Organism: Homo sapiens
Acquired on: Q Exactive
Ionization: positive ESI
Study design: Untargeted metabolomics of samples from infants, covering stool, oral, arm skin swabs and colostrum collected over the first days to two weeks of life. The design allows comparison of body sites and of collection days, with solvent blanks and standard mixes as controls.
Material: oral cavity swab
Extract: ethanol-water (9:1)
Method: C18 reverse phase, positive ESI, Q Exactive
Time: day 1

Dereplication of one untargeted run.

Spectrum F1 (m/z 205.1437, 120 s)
Vs (above 60% of base peak): 97.0649 [C6H9O+]	141.0911 [C8H13O2+]
M (5-25%): 81.0701 [C6H9+]	95.0856 [C7H11+]	98.0682	123.0805	142.0945
W (below 5%): 55.0183	79.0544	85.0286	96.0890	99.0805	124.0840	187.1332
What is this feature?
C10H21O4+; most likely C10H20O4 as [M+H]+. No structure assigned. Estimated probability 0.99.

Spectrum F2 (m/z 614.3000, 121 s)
Vs (above 60% of base peak): 217.1227 [C14H17O2+]	235.1332 [C14H19O3+]	253.1436 [C14H21O4+]
S (25-60%): 121.0649 [C8H9O+]	289.1644 [C14H25O6+]
M (5-25%): 71.0495 [C4H7O+]	85.0286 [C4H5O2+]	93.0698 [C7H9+]	95.0855 [C7H11+]	97.0649 [C6H9O+]	109.0650 [C7H9O+]	129.0547 [C6H9O3+]	139.0756 [C8H11O2+]	143.0704 [C7H11O3+]	147.1171 [C11H15+]	151.0394 [C8H7O3+]	157.0862 [C8H13O3+]	165.1276 [C11H17O+]	167.0705 [C9H11O3+]	171.1171 [C13H15+]	175.1118 [C12H15O+]	181.0498 [C9H9O4+]	189.1276 [C13H17O+]	193.1225 [C12H17O2+]	199.1120 [C14H15O+]	207.1384 [C13H19O2+]	211.1331 [C12H19O3+]	218.1260	233.0810 [C13H13O4+]	235.0997	236.1365	254.1469	271.1540 [C14H23O5+]	417.1551
W (below 5%): 81.0700 [C6H9+]	290.1676
Best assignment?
C26H48NO15+; most likely C26H44O15 as [M+NH4]+. No structure assigned. Class: Fatty Acyls. Estimated probability 0.99.

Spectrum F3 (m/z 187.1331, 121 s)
Vs (above 60% of base peak): 97.0649 [C6H9O+]	141.0912 [C8H13O2+]
M (5-25%): 81.0701 [C6H9+]	95.0856 [C7H11+]	98.0682	123.0806	142.0946
W (below 5%): 55.0183	55.0548	67.0546	71.0495	79.0545	82.0734	85.0286	85.0650	91.0542	93.0701	96.0891	99.0805 [C6H11O+]	105.0699	107.0857	108.0889	109.0650	109.1012	111.0808	122.1046	123.1165	124.0840	127.0755	133.1014	137.0598	140.1067	150.0997	151.1122	168.1102	169.1232
Annotation?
C10H19O3+; most likely C10H18O3 as [M+H]+. No structure assigned. Estimated probability 0.96.
Candidates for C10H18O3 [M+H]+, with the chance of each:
0.09 ethyl 3-(oxan-3-yl)propanoate, CCOC(=O)CCC1CCCOC1
0.04 ethyl 2-(2-methyloxan-4-yl)acetate, CCOC(=O)CC1CCOC(C)C1
0.87 something else

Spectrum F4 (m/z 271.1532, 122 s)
Vs (above 60% of base peak): 81.0701 [C6H9+]	95.0856 [C7H11+]	97.0649 [C6H9O+]	99.0441 [C5H7O2+]	123.0806	141.0911 [C8H13O2+]
S (25-60%): 71.0495 [C4H7O+]	93.0700 [C7H9+]	95.0492 [C6H7O+]	99.0806 [C6H11O+]	107.0856 [C8H11+]	109.0649 [C7H9O+]	111.0805 [C7H11O+]	114.0664	124.0839	125.0599 [C7H9O2+]	125.0962	127.0755 [C7H11O2+]	129.0547 [C6H9O3+]	133.1013 [C10H13+]	135.0806	137.0963 [C9H13O+]	142.0947	149.0963 [C10H13O+]	153.0911 [C9H13O2+]	169.0862 [C9H13O3+]	175.1122 [C12H15O+]	181.0501	193.1225 [C12H17O2+]	207.1377 [C13H19O2+]	217.1225 [C14H17O2+]	219.1019 [C13H15O3+]	235.1316	237.1126 [C13H17O4+]	253.1443 [C14H21O4+]	255.1224 [C13H19O5+]
Which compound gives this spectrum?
Composition C14H23O5+; not identified further. Another ion of the same compound would help confirm this. Estimated probability 0.96.

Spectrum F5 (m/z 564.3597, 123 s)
Vs (above 60% of base peak): 89.0599 [C4H9O2+ (piece *CCOCCO)]
S (25-60%): 133.0861 [C6H13O3+ (piece *CCOCCOCCO)]
M (5-25%): 87.0442 [C4H7O2+]	177.1124 [C8H17O4+ (piece *CCOCCOCCOCCO)]
W (below 5%): 73.0652 [C4H9O+]	90.0631	117.0913 [C6H13O2+]	131.0705 [C6H11O3+]	134.0894	145.0863	175.0966 [C8H15O4+]	178.1156	221.1388 [C10H21O5+ (piece *CCOCCOCCOCCOCCO)]	447.3485	547.3317 [C24H51O13+]
Annotation?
[M+NH4]+ of dodecaethylene glycol (C24H50O13); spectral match. C(COCCOCCOCCOCCOCCO)OCCOCCOCCOCCOCCOCCO
